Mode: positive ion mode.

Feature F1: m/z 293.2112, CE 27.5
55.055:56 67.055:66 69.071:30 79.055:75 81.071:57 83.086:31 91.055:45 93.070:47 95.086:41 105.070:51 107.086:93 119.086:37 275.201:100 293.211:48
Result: Composition C18H29O3+; not identified further.
Assigned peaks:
  293.211 C18H29O3+ precursor
  275.201 C18H27O2+ (H2O lost)
  119.086 C9H11+
  107.086 C8H11+
  105.070 C8H9+
  95.086 C7H11+
  93.070 C7H9+
  91.055 C7H7+
  83.086 C6H11+
  81.071 C6H9+
  79.055 C6H7+
  69.071 C5H9+
  67.055 C5H7+
  55.055 C4H7+

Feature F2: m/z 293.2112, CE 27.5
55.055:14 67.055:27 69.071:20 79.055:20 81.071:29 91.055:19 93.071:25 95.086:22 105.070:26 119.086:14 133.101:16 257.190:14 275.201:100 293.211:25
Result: Ion C18H29O3+, likely [M+H]+ of C18H28O3; structure open.
Assigned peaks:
  293.211 C18H29O3+ precursor
  275.201 C18H27O2+ (H2O lost)
  257.190 C18H25O+ (2 H2O lost)
  133.101 C10H13+
  119.086 C9H11+
  105.070 C8H9+
  95.086 C7H11+
  93.071 C7H9+
  91.055 C7H7+
  81.071 C6H9+
  79.055 C6H7+
  69.071 C5H9+
  67.055 C5H7+
  55.055 C4H7+
Candidates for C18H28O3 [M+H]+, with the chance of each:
  10-OPDA, CCC=CCC1C=CC(=O)C1CCCCCCCC(=O)O 0.11
  8-[3-oxo-2-[(E)-pent-2-enyl]cyclopenten-1-yl]octanoic acid, CCC=CCC1=C(CCCCCCCC(=O)O)CCC1=O 0.11
  something else 0.78

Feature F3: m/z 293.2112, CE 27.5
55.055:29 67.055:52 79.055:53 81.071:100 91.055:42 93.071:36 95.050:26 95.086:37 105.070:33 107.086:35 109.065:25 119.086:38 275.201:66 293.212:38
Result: Composition C18H29O3+; not identified further. Likely class: Fatty Acyls.
Assigned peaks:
  293.212 C18H29O3+ precursor
  275.201 C18H27O2+ (H2O lost)
  119.086 C9H11+
  109.065 C7H9O+
  107.086 C8H11+
  105.070 C8H9+
  95.086 C7H11+
  95.050 C6H7O+
  93.071 C7H9+
  91.055 C7H7+
  81.071 C6H9+
  79.055 C6H7+
  67.055 C5H7+
  55.055 C4H7+

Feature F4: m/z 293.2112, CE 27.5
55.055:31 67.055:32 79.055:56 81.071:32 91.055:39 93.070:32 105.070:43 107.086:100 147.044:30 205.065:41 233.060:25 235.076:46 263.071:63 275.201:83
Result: Composition C18H29O3+; not identified further.
Assigned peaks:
  275.201 C18H27O2+ (H2O lost)
  147.044 C9H7O2+
  107.086 C8H11+
  105.070 C8H9+
  93.070 C7H9+
  91.055 C7H7+
  81.071 C6H9+
  79.055 C6H7+
  67.055 C5H7+
  55.055 C4H7+

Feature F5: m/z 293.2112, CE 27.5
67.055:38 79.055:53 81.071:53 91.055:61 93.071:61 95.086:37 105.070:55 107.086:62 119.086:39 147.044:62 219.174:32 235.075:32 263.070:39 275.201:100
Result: Composition C18H29O3+; not identified further.
Assigned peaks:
  275.201 C18H27O2+ (H2O lost)
  219.174 C15H23O+ (C3H6O2 lost)
  147.044 C9H7O2+
  119.086 C9H11+
  107.086 C8H11+
  105.070 C8H9+
  95.086 C7H11+
  93.071 C7H9+
  91.055 C7H7+
  81.071 C6H9+
  79.055 C6H7+
  67.055 C5H7+

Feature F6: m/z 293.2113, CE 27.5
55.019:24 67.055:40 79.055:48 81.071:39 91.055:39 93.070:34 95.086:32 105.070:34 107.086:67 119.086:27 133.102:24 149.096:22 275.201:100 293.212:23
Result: Composition C18H29O3+; not identified further. Likely class: Fatty Acyls.
Assigned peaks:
  293.212 C18H29O3+ precursor
  275.201 C18H27O2+ (H2O lost)
  149.096 C10H13O+
  133.102 C10H13+
  119.086 C9H11+
  107.086 C8H11+
  105.070 C8H9+
  95.086 C7H11+
  93.070 C7H9+
  91.055 C7H7+
  81.071 C6H9+
  79.055 C6H7+
  67.055 C5H7+
  55.019 C3H3O+

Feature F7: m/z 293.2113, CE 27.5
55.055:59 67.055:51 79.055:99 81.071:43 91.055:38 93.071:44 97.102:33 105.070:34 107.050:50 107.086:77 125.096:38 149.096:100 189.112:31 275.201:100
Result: Ion C18H29O3+, likely [M+H]+ of C18H28O3; structure open.
Assigned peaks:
  275.201 C18H27O2+ (H2O lost)
  149.096 C10H13O+
  125.096 C8H13O+
  107.086 C8H11+
  107.050 C7H7O+
  105.070 C8H9+
  97.102 C7H13+
  93.071 C7H9+
  91.055 C7H7+
  81.071 C6H9+
  79.055 C6H7+
  67.055 C5H7+
  55.055 C4H7+

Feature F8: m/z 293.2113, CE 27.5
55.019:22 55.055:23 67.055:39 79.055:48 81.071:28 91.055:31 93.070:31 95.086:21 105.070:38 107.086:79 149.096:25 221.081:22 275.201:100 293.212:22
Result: Composition C18H29O3+; not identified further.
Assigned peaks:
  293.212 C18H29O3+ precursor
  275.201 C18H27O2+ (H2O lost)
  149.096 C10H13O+
  107.086 C8H11+
  105.070 C8H9+
  95.086 C7H11+
  93.070 C7H9+
  91.055 C7H7+
  81.071 C6H9+
  79.055 C6H7+
  67.055 C5H7+
  55.055 C4H7+
  55.019 C3H3O+

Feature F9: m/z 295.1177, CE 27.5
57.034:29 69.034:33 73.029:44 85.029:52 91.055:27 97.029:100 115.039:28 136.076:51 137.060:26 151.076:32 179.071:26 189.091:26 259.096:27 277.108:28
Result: Composition C15H19O6+; not identified further.
Assigned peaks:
  277.108 C15H17O5+ (H2O lost)
  259.096 C15H15O4+ (2 H2O lost)
  189.091 C12H13O2+
  179.071 C10H11O3+
  151.076 C9H11O2+
  137.060 C8H9O2+
  115.039 C5H7O3+
  97.029 C5H5O2+
  91.055 C7H7+
  85.029 C4H5O2+
  73.029 C3H5O2+
  69.034 C4H5O+
  57.034 C3H5O+

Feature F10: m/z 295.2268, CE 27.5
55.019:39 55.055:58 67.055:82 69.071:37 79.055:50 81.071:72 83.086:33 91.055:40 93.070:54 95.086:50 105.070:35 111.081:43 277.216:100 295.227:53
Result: Composition C18H31O3+; not identified further.
Assigned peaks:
  295.227 C18H31O3+ precursor
  277.216 C18H29O2+ (H2O lost)
  111.081 C7H11O+
  105.070 C8H9+
  95.086 C7H11+
  93.070 C7H9+
  91.055 C7H7+
  83.086 C6H11+
  81.071 C6H9+
  79.055 C6H7+
  69.071 C5H9+
  67.055 C5H7+
  55.055 C4H7+
  55.019 C3H3O+

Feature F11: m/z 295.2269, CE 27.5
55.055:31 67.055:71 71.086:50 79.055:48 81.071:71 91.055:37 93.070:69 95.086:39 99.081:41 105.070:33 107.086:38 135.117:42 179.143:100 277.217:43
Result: Ion C18H31O3+, likely [M+H]+ of C18H30O3; structure open.
Assigned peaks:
  277.217 C18H29O2+ (H2O lost)
  179.143 C12H19O+
  135.117 C10H15+
  107.086 C8H11+
  105.070 C8H9+
  99.081 C6H11O+
  95.086 C7H11+
  93.070 C7H9+
  91.055 C7H7+
  81.071 C6H9+
  79.055 C6H7+
  71.086 C5H11+
  67.055 C5H7+
  55.055 C4H7+

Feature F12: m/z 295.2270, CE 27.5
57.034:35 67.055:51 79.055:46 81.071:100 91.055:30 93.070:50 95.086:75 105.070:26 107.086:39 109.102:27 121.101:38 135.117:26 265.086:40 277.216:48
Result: Composition C18H31O3+; not identified further.
Assigned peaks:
  277.216 C18H29O2+ (H2O lost)
  135.117 C10H15+
  121.101 C9H13+
  109.102 C8H13+
  107.086 C8H11+
  105.070 C8H9+
  95.086 C7H11+
  93.070 C7H9+
  91.055 C7H7+
  81.071 C6H9+
  79.055 C6H7+
  67.055 C5H7+
  57.034 C3H5O+

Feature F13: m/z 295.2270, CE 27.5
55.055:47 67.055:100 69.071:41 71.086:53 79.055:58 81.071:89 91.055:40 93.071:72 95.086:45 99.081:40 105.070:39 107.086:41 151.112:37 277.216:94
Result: Composition C18H31O3+; not identified further.
Assigned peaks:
  277.216 C18H29O2+ (H2O lost)
  151.112 C10H15O+
  107.086 C8H11+
  105.070 C8H9+
  99.081 C6H11O+
  95.086 C7H11+
  93.071 C7H9+
  91.055 C7H7+
  81.071 C6H9+
  79.055 C6H7+
  71.086 C5H11+
  69.071 C5H9+
  67.055 C5H7+
  55.055 C4H7+

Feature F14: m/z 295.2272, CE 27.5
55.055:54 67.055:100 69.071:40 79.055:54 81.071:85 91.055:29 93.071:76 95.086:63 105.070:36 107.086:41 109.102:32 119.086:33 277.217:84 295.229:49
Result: Composition C18H31O3+; not identified further.
Assigned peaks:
  295.229 C18H31O3+ precursor
  277.217 C18H29O2+ (H2O lost)
  119.086 C9H11+
  109.102 C8H13+
  107.086 C8H11+
  105.070 C8H9+
  95.086 C7H11+
  93.071 C7H9+
  91.055 C7H7+
  81.071 C6H9+
  79.055 C6H7+
  69.071 C5H9+
  67.055 C5H7+
  55.055 C4H7+

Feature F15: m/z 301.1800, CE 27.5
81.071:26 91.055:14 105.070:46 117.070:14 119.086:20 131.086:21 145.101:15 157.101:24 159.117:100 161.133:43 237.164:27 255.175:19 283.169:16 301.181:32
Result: Composition C19H25O3+; not identified further.
Assigned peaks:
  301.181 C19H25O3+ precursor
  283.169 C19H23O2+ (H2O lost)
  255.175 C18H23O+ (CH2O2 lost)
  237.164 C18H21+ (CH2O2 + H2O lost)
  161.133 C12H17+
  159.117 C12H15+
  157.101 C12H13+
  145.101 C11H13+
  131.086 C10H11+
  119.086 C9H11+
  117.070 C9H9+
  105.070 C8H9+
  91.055 C7H7+
  81.071 C6H9+

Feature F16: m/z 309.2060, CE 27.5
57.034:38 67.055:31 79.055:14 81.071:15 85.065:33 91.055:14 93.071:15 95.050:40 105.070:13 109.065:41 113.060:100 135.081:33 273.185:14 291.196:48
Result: Composition C18H29O4+; not identified further.
Assigned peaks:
  291.196 C18H27O3+ (H2O lost)
  135.081 C9H11O+
  113.060 C6H9O2+
  109.065 C7H9O+
  105.070 C8H9+
  95.050 C6H7O+
  93.071 C7H9+
  91.055 C7H7+
  85.065 C5H9O+
  81.071 C6H9+
  79.055 C6H7+
  67.055 C5H7+
  57.034 C3H5O+

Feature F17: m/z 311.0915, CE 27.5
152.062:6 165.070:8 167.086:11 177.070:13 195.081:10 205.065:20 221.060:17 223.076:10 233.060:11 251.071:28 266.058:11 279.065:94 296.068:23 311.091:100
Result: Composition C18H15O5+; not identified further.
Assigned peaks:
  311.091 C18H15O5+ precursor
  296.068 C17H12O5+•
  279.065 C17H11O4+ (CH4O lost)
  266.058 C16H10O4+•
  251.071 C16H11O3+ (C2H4O2 lost)
  233.060 C16H9O2+ (C2H6O3 lost)
  223.076 C15H11O2+ (C3H4O3 lost)
  221.060 C15H9O2+ (C3H6O3 lost)
  205.065 C15H9O+
  195.081 C14H11O+
  177.070 C14H9+
  167.086 C13H11+
  165.070 C13H9+

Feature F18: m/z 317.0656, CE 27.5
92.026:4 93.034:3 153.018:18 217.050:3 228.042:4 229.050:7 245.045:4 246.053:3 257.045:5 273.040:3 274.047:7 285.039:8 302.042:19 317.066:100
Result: Composition C16H13O7+; not identified further.
Assigned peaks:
  317.066 C16H13O7+ precursor
  302.042 C15H10O7+•
  285.039 C15H9O6+ (CH4O lost)
  274.047 C14H10O6+•
  273.040 C14H9O6+ (C2H4O lost)
  257.045 C14H9O5+ (C2H4O2 lost)
  246.053 C13H10O5+•
  245.045 C13H9O5+ (C3H4O2 lost)
  229.050 C13H9O4+ (C3H4O3 lost)
  228.042 C13H8O4+•
  217.050 C12H9O4+
  153.018 C7H5O4+
  93.034 C6H5O+
  92.026 C6H4O+•

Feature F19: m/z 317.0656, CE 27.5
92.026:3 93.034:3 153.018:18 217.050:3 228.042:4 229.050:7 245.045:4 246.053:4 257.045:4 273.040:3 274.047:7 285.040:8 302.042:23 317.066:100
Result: Composition C16H13O7+; not identified further.
Assigned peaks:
  317.066 C16H13O7+ precursor
  302.042 C15H10O7+•
  285.040 C15H9O6+ (CH4O lost)
  274.047 C14H10O6+•
  273.040 C14H9O6+ (C2H4O lost)
  257.045 C14H9O5+ (C2H4O2 lost)
  246.053 C13H10O5+•
  245.045 C13H9O5+ (C3H4O2 lost)
  229.050 C13H9O4+ (C3H4O3 lost)
  228.042 C13H8O4+•
  217.050 C12H9O4+
  153.018 C7H5O4+
  93.034 C6H5O+
  92.026 C6H4O+•

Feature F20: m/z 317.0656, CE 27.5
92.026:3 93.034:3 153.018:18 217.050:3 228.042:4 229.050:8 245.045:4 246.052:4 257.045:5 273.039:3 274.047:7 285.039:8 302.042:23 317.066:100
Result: Composition C16H13O7+; not identified further.
Assigned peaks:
  317.066 C16H13O7+ precursor
  302.042 C15H10O7+•
  285.039 C15H9O6+ (CH4O lost)
  274.047 C14H10O6+•
  273.039 C14H9O6+ (C2H4O lost)
  257.045 C14H9O5+ (C2H4O2 lost)
  246.052 C13H10O5+•
  245.045 C13H9O5+ (C3H4O2 lost)
  229.050 C13H9O4+ (C3H4O3 lost)
  228.042 C13H8O4+•
  217.050 C12H9O4+
  153.018 C7H5O4+
  93.034 C6H5O+
  92.026 C6H4O+•

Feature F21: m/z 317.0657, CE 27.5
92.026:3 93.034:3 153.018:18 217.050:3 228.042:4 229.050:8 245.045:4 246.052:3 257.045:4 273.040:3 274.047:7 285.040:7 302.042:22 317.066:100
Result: Composition C16H13O7+; not identified further.
Assigned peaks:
  317.066 C16H13O7+ precursor
  302.042 C15H10O7+•
  285.040 C15H9O6+ (CH4O lost)
  274.047 C14H10O6+•
  273.040 C14H9O6+ (C2H4O lost)
  257.045 C14H9O5+ (C2H4O2 lost)
  246.052 C13H10O5+•
  245.045 C13H9O5+ (C3H4O2 lost)
  229.050 C13H9O4+ (C3H4O3 lost)
  228.042 C13H8O4+•
  217.050 C12H9O4+
  153.018 C7H5O4+
  93.034 C6H5O+
  92.026 C6H4O+•

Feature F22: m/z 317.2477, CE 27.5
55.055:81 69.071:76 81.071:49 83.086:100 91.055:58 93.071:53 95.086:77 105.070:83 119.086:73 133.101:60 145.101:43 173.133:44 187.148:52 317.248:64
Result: Composition C21H33O2+; not identified further.
Assigned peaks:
  317.248 C21H33O2+ precursor
  187.148 C14H19+
  173.133 C13H17+
  145.101 C11H13+
  133.101 C10H13+
  119.086 C9H11+
  105.070 C8H9+
  95.086 C7H11+
  93.071 C7H9+
  91.055 C7H7+
  83.086 C6H11+
  81.071 C6H9+
  69.071 C5H9+
  55.055 C4H7+

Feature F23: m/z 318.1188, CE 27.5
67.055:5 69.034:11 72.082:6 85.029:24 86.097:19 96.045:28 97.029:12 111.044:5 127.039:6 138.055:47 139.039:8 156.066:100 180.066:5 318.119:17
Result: Composition C13H20NO8+; not identified further.
Assigned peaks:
  318.119 C13H20NO8+ precursor
  180.066 C9H10NO3+
  156.066 C7H10NO3+
  139.039 C7H7O3+
  138.055 C7H8NO2+
  127.039 C6H7O3+
  111.044 C6H7O2+
  97.029 C5H5O2+
  96.045 C5H6NO+
  86.097 C5H12N+
  85.029 C4H5O2+
  72.082 C4H10N+
  69.034 C4H5O+
  67.055 C5H7+

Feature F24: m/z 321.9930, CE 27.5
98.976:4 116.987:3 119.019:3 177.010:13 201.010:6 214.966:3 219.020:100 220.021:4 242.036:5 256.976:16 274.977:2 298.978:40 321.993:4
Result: No confident match or formula.

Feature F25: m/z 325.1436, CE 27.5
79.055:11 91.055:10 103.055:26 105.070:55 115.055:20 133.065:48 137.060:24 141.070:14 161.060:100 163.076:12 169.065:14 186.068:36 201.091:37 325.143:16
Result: Composition C20H21O4+; not identified further.
Assigned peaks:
  325.143 C20H21O4+ precursor
  201.091 C13H13O2+
  186.068 C12H10O2+•
  169.065 C12H9O+
  163.076 C10H11O2+
  161.060 C10H9O2+
  141.070 C11H9+
  137.060 C8H9O2+
  133.065 C9H9O+
  115.055 C9H7+
  105.070 C8H9+
  103.055 C8H7+
  91.055 C7H7+
  79.055 C6H7+

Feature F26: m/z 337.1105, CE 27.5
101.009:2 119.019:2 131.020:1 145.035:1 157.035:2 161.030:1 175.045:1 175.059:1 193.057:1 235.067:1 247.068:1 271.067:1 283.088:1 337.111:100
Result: No annotation.

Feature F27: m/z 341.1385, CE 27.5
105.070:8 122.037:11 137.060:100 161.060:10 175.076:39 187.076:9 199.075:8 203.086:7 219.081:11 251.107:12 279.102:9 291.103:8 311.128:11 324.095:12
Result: Composition C20H21O5+; not identified further.
Assigned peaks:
  311.128 C19H19O4+ (CH2O lost)
  291.103 C19H15O3+ (CH6O2 lost)
  279.102 C18H15O3+ (C2H6O2 lost)
  251.107 C17H15O2+ (C3H6O3 lost)
  219.081 C16H11O+
  203.086 C16H11+
  199.075 C13H11O2+
  187.076 C12H11O2+
  175.076 C11H11O2+
  161.060 C10H9O2+
  137.060 C8H9O2+
  122.037 C7H6O2+•
  105.070 C8H9+

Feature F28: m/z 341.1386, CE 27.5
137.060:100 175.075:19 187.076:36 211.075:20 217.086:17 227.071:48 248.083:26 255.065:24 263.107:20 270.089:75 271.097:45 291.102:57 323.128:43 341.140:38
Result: Composition C20H21O5+; not identified further.
Assigned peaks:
  341.140 C20H21O5+ precursor
  323.128 C20H19O4+ (H2O lost)
  291.102 C19H15O3+ (CH6O2 lost)
  271.097 C16H15O4+ (C4H6O lost)
  270.089 C16H14O4+•
  263.107 C18H15O2+ (C2H6O3 lost)
  255.065 C15H11O4+ (C5H10O lost)
  248.083 C17H12O2+•
  227.071 C14H11O3+
  217.086 C13H13O3+
  211.075 C14H11O2+
  187.076 C12H11O2+
  175.075 C11H11O2+
  137.060 C8H9O2+

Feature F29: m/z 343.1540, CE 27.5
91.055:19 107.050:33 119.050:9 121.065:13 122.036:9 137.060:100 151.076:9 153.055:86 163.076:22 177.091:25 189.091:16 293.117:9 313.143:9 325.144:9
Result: Composition C20H23O5+; not identified further.
Assigned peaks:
  325.144 C20H21O4+ (H2O lost)
  189.091 C12H13O2+
  177.091 C11H13O2+
  163.076 C10H11O2+
  153.055 C8H9O3+
  151.076 C9H11O2+
  137.060 C8H9O2+
  121.065 C8H9O+
  119.050 C8H7O+
  107.050 C7H7O+
  91.055 C7H7+

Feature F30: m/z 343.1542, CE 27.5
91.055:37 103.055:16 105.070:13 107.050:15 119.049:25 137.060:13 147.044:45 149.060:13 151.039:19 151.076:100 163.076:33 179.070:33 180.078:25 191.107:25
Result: Composition C20H23O5+; not identified further.
Assigned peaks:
  191.107 C12H15O2+
  180.078 C10H12O3+•
  179.070 C10H11O3+
  163.076 C10H11O2+
  151.076 C9H11O2+
  151.039 C8H7O3+
  149.060 C9H9O2+
  147.044 C9H7O2+
  137.060 C8H9O2+
  119.049 C8H7O+
  107.050 C7H7O+
  105.070 C8H9+
  103.055 C8H7+
  91.055 C7H7+

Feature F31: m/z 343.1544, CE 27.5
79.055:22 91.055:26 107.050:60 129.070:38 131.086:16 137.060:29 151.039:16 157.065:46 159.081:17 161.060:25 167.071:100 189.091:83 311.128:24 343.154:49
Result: Composition C20H23O5+; not identified further.
Assigned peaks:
  343.154 C20H23O5+ precursor
  311.128 C19H19O4+ (CH4O lost)
  189.091 C12H13O2+
  167.071 C9H11O3+
  161.060 C10H9O2+
  159.081 C11H11O+
  157.065 C11H9O+
  151.039 C8H7O3+
  137.060 C8H9O2+
  131.086 C10H11+
  129.070 C10H9+
  107.050 C7H7O+
  91.055 C7H7+
  79.055 C6H7+

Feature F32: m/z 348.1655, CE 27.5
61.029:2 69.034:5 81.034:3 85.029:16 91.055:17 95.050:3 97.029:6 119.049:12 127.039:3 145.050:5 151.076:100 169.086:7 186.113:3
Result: Formula C15H22O8, ion [M+NH4]+. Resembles Homovanillyl alcohol 4-O-glucoside (C1(CO)OC(Oc2ccc(CCO)cc2OC)C(O)C(O)C1O) but not peak for peak; possibly an isomer.
Assigned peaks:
  169.086 C9H13O3+
  151.076 C9H11O2+
  145.050 C6H9O4+
  119.049 C8H7O+
  91.055 C7H7+
  85.029 C4H5O2+
  81.034 C5H5O+

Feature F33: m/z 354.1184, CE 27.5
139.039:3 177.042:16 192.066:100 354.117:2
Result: Composition C16H20NO8+; not identified further.
Assigned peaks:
  354.117 C16H20NO8+ precursor
  192.066 C10H10NO3+
  177.042 C9H7NO3+•

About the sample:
Organism listed for the study: Laurus nobilis
Mass spectrometer: Q Exactive
Data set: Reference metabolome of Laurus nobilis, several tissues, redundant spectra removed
